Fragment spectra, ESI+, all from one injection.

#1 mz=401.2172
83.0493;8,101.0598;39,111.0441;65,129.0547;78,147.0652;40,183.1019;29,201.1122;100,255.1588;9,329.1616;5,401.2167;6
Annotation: The ion is C20H33O8+. Class: Carboxylic acids and derivatives. Confidence 1.00. It comes off at 0.0 min.
Annotated peaks: 401.2167 C20H33O8+ (precursor); 255.1588 C14H23O4+ (C6H10O4 lost); 201.1122 C10H17O4+; 183.1019 C10H15O3+; 147.0652 C6H11O4+; 129.0547 C6H9O3+; 111.0441 C6H7O2+; 101.0598 C5H9O2+; 83.0493 C5H7O+

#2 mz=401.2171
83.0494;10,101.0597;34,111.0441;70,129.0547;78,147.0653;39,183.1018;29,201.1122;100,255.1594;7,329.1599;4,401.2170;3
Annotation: The ion is C20H33O8+. Class: Carboxylic acids and derivatives. Confidence 1.00. It comes off at 0.4 min.
Annotated peaks: 401.2170 C20H33O8+ (precursor); 255.1594 C14H23O4+ (C6H10O4 lost); 201.1122 C10H17O4+; 183.1018 C10H15O3+; 147.0653 C6H11O4+; 129.0547 C6H9O3+; 111.0441 C6H7O2+; 101.0597 C5H9O2+; 83.0494 C5H7O+

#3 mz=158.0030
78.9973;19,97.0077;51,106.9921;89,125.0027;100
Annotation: No confident match or formula. It comes off at 0.5 min.

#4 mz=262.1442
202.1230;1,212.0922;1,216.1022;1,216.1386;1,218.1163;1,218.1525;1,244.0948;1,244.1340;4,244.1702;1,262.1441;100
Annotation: The ion is C15H20NO3+. Confidence 1.00. It comes off at 0.7 min.
Annotated peaks: 262.1441 C15H20NO3+ (precursor); 244.1340 C15H18NO2+ (H2O lost); 216.1386 C14H18NO+ (CH2O2 lost); 216.1022 C13H14NO2+ (C2H6O lost); 202.1230 C13H16NO+ (C2H4O2 lost)

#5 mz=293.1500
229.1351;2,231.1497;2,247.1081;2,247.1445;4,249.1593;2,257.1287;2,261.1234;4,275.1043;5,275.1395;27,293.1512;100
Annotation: The ion is C15H21N2O4+. Confidence 1.00. It comes off at 0.7 min.
Annotated peaks: 293.1512 C15H21N2O4+ (precursor); 275.1395 C15H19N2O3+ (H2O lost); 261.1234 C14H17N2O3+ (CH4O lost); 257.1287 C15H17N2O2+ (2 H2O lost); 249.1593 C14H21N2O2+ (CO2 lost); 247.1445 C14H19N2O2+ (CH2O2 lost); 247.1081 C13H15N2O3+ (C2H6O lost); 231.1497 C14H19N2O+ (CH2O3 lost)

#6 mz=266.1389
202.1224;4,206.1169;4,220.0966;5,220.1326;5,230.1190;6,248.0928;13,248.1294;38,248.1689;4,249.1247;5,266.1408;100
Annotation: The ion is C14H20NO4+. Confidence 1.00. It comes off at 0.7 min.
Annotated peaks: 266.1408 C14H20NO4+ (precursor); 248.1294 C14H18NO3+ (H2O lost); 220.1326 C13H18NO2+ (CH2O2 lost); 220.0966 C12H14NO3+ (C2H6O lost); 206.1169 C12H16NO2+ (C2H4O2 lost); 202.1224 C13H16NO+ (CH2O2 + H2O lost)

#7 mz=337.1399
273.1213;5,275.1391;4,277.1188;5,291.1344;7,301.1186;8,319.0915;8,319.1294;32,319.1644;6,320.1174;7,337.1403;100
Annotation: Likely formula C16H20N2O6 ([M+H]+, ion C16H21N2O6+). Confidence 0.77. It comes off at 0.8 min.
Annotated peaks: 337.1403 C16H21N2O6+ (precursor); 319.1294 C16H19N2O5+ (H2O lost); 301.1186 C16H17N2O4+ (2 H2O lost); 291.1344 C15H19N2O4+ (CH2O2 lost); 277.1188 C14H17N2O4+ (C2H4O2 lost); 275.1391 C15H19N2O3+ (CH2O3 lost); 273.1213 C12H19NO6+•

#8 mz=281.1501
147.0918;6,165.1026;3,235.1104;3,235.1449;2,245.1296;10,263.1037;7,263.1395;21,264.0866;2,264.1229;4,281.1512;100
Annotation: The ion is C14H21N2O4+. Confidence 0.99. It comes off at 0.8 min.
Annotated peaks: 281.1512 C14H21N2O4+ (precursor); 264.1229 C14H18NO4+ (NH3 lost); 263.1395 C14H19N2O3+ (H2O lost); 245.1296 C14H17N2O2+ (2 H2O lost); 235.1449 C13H19N2O2+ (CH2O2 lost); 165.1026 C9H13N2O+ (C5H8O3 lost); 147.0918 C9H11N2+ (C5H10O4 lost)

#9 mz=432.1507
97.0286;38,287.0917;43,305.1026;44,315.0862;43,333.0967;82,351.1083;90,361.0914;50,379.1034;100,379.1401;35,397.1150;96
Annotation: Likely formula C18H22O11 ([M+NH4]+, ion C18H26NO11+). Confidence 0.94. It comes off at 0.8 min.
Annotated peaks: 379.1034 C18H19O9+ (2 H2O + NH3 lost); 361.0914 C18H17O8+ (H9NO3 lost); 351.1083 C17H19O8+ (CH7NO3 lost); 333.0967 C17H17O7+ (CH9NO4 lost); 315.0862 C17H15O6+ (CH11NO5 lost); 305.1026 C16H17O6+ (C2H9NO5 lost); 287.0917 C16H15O5+ (C2H11NO6 lost); 97.0286 C5H5O2+

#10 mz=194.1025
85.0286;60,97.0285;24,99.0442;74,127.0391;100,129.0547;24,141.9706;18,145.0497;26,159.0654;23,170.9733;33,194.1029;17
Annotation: Likely formula C7H12O5 ([M+NH4]+, ion C7H16NO5+). Confidence 0.97. It comes off at 0.8 min.
Annotated peaks: 194.1029 C7H16NO5+ (precursor); 159.0654 C7H11O4+ (H2O + NH3 lost); 145.0497 C6H9O4+ (CH7NO lost); 129.0547 C6H9O3+ (CH7NO2 lost); 127.0391 C6H7O3+ (CH9NO2 lost); 99.0442 C5H7O2+ (C2H9NO3 lost); 97.0285 C5H5O2+ (C2H11NO3 lost); 85.0286 C4H5O2+ (C3H11NO3 lost)

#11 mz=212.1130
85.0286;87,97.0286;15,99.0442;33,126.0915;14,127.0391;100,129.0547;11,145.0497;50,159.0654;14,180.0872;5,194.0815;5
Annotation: Likely formula C7H14O6 ([M+NH4]+, ion C7H18NO6+). Confidence 0.99. It comes off at 0.8 min.
Annotated peaks: 180.0872 C6H14NO5+ (CH4O lost); 159.0654 C7H11O4+ (2 H2O + NH3 lost); 145.0497 C6H9O4+ (CH9NO2 lost); 129.0547 C6H9O3+ (CH9NO3 lost); 127.0391 C6H7O3+ (CH11NO3 lost); 99.0442 C5H7O2+ (C2H11NO4 lost); 97.0286 C5H5O2+ (C2H13NO4 lost); 85.0286 C4H5O2+ (C3H13NO4 lost)

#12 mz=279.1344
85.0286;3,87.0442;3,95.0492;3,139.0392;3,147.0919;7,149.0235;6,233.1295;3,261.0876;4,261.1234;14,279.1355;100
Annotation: Tentative composition C14H19N2O4+. Confidence 0.54. It comes off at 0.8 min.
Annotated peaks: 279.1355 C14H19N2O4+ (precursor); 261.1234 C14H17N2O3+ (H2O lost); 233.1295 C13H17N2O2+ (CH2O2 lost); 149.0235 C8H5O3+ (C6H14N2O lost); 147.0919 C9H11N2+ (C5H8O4 lost); 139.0392 C7H7O3+ (C7H12N2O lost); 95.0492 C6H7O+ (C8H12N2O3 lost); 87.0442 C4H7O2+ (C10H12N2O2 lost); 85.0286 C4H5O2+ (C10H14N2O2 lost)

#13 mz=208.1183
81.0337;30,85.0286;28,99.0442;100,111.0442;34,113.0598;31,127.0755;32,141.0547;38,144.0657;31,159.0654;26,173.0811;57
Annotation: The ion is C8H18NO5+. Confidence 1.00. It comes off at 0.9 min.
Annotated peaks: 173.0811 C8H13O4+ (H2O + NH3 lost); 159.0654 C7H11O4+ (CH7NO lost); 141.0547 C7H9O3+ (CH9NO2 lost); 127.0755 C7H11O2+ (CH7NO3 lost); 113.0598 C6H9O2+ (C2H9NO3 lost); 111.0442 C6H7O2+ (C2H11NO3 lost); 99.0442 C5H7O2+ (C3H11NO3 lost); 85.0286 C4H5O2+ (C4H13NO3 lost); 81.0337 C5H5O+ (C3H13NO4 lost)

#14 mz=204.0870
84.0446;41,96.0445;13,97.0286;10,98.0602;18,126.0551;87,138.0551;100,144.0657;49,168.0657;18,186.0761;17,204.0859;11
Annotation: The ion is C8H14NO5+. Confidence 1.00. It comes off at 0.9 min.
Annotated peaks: 204.0859 C8H14NO5+ (precursor); 186.0761 C8H12NO4+ (H2O lost); 168.0657 C8H10NO3+ (2 H2O lost); 144.0657 C6H10NO3+ (C2H4O2 lost); 138.0551 C7H8NO2+ (CH6O3 lost); 126.0551 C6H8NO2+ (C2H6O3 lost); 98.0602 C5H8NO+ (C3H6O4 lost); 97.0286 C5H5O2+ (C3H9NO3 lost); 96.0445 C5H6NO+ (C3H8O4 lost); 84.0446 C4H6NO+ (C4H8O4 lost)

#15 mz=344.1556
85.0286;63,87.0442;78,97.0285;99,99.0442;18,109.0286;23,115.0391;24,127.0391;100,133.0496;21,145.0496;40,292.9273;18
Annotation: Likely formula C12H22O10 ([M+NH4]+, ion C12H26NO10+). Class: Organooxygen compounds. Confidence 1.00. It comes off at 0.9 min.
Annotated peaks: 145.0496 C6H9O4+ (C6H17NO6 lost); 133.0496 C5H9O4+; 127.0391 C6H7O3+; 115.0391 C5H7O3+; 109.0286 C6H5O2+; 99.0442 C5H7O2+; 97.0285 C5H5O2+; 87.0442 C4H7O2+; 85.0286 C4H5O2+

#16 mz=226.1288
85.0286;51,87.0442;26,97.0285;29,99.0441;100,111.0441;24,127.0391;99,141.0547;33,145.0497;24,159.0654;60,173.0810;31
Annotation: Likely formula C8H16O6 ([M+NH4]+, ion C8H20NO6+). Class: Organooxygen compounds. Confidence 0.96. It comes off at 0.9 min.
Annotated peaks: 173.0810 C8H13O4+ (2 H2O + NH3 lost); 159.0654 C7H11O4+ (CH9NO2 lost); 145.0497 C6H9O4+ (C2H11NO2 lost); 141.0547 C7H9O3+ (CH11NO3 lost); 127.0391 C6H7O3+ (C2H13NO3 lost); 111.0441 C6H7O2+ (C2H13NO4 lost); 99.0441 C5H7O2+ (C3H13NO4 lost); 97.0285 C5H5O2+ (C3H15NO4 lost); 87.0442 C4H7O2+ (C4H13NO4 lost); 85.0286 C4H5O2+ (C4H15NO4 lost)

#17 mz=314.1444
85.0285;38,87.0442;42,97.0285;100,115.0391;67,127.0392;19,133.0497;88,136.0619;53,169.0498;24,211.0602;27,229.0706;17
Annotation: Likely formula C11H20O9 ([M+NH4]+, ion C11H24NO9+). Class: Organooxygen compounds. Confidence 0.98. It comes off at 0.9 min.
Annotated peaks: 229.0706 C10H13O6+ (CH11NO3 lost); 211.0602 C10H11O5+ (CH13NO4 lost); 169.0498 C8H9O4+ (C3H15NO5 lost); 133.0497 C5H9O4+ (C6H15NO5 lost); 127.0392 C6H7O3+ (C5H17NO6 lost); 115.0391 C5H7O3+ (C6H17NO6 lost); 97.0285 C5H5O2+; 87.0442 C4H7O2+; 85.0285 C4H5O2+

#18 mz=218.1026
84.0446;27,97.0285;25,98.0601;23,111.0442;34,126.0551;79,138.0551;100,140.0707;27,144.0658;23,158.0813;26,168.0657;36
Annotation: The ion is C9H16NO5+. Confidence 1.00. It comes off at 0.9 min.
Annotated peaks: 168.0657 C8H10NO3+ (CH6O2 lost); 158.0813 C7H12NO3+ (C2H4O2 lost); 144.0658 C6H10NO3+ (C3H6O2 lost); 140.0707 C7H10NO2+ (C2H6O3 lost); 138.0551 C7H8NO2+ (C2H8O3 lost); 126.0551 C6H8NO2+ (C3H8O3 lost); 111.0442 C6H7O2+ (C3H9NO3 lost); 98.0601 C5H8NO+ (C4H8O4 lost); 97.0285 C5H5O2+ (C4H11NO3 lost); 84.0446 C4H6NO+ (C5H10O4 lost)

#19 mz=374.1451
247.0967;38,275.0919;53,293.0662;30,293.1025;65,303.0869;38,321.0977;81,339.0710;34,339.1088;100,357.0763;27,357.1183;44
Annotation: Likely formula C16H20O9 ([M+NH4]+, ion C16H24NO9+). Confidence 0.95. It comes off at 1.0 min.
Annotated peaks: 357.1183 C16H21O9+ (NH3 lost); 339.1088 C16H19O8+ (H2O + NH3 lost); 321.0977 C16H17O7+ (2 H2O + NH3 lost); 303.0869 C16H15O6+ (H9NO3 lost); 293.1025 C15H17O6+ (CH7NO3 lost); 293.0662 C14H13O7+ (C2H11NO2 lost); 275.0919 C15H15O5+ (CH9NO4 lost); 247.0967 C14H15O4+ (C2H9NO5 lost)

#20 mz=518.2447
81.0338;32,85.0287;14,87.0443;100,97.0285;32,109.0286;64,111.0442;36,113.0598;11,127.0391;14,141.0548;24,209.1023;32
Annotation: Likely formula C20H36O14 ([M+NH4]+, ion C20H40NO14+). Class: Organooxygen compounds. Confidence 0.98. It comes off at 1.0 min.
Annotated peaks: 209.1023 C8H17O6+; 141.0548 C7H9O3+; 127.0391 C6H7O3+; 113.0598 C6H9O2+; 111.0442 C6H7O2+; 109.0286 C6H5O2+; 97.0285 C5H5O2+; 87.0443 C4H7O2+; 85.0287 C4H5O2+; 81.0338 C5H5O+

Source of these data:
Source given for the study: environmental samples
Mass spectrometer: Q Exactive
Study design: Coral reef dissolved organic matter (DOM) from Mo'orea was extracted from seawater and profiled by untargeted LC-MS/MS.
Method: Q Exactive LC-MS/MS, PPL extract
Setting: coral reef, Mo'orea
Material: seawater DOM (PPL extract)
Dataset: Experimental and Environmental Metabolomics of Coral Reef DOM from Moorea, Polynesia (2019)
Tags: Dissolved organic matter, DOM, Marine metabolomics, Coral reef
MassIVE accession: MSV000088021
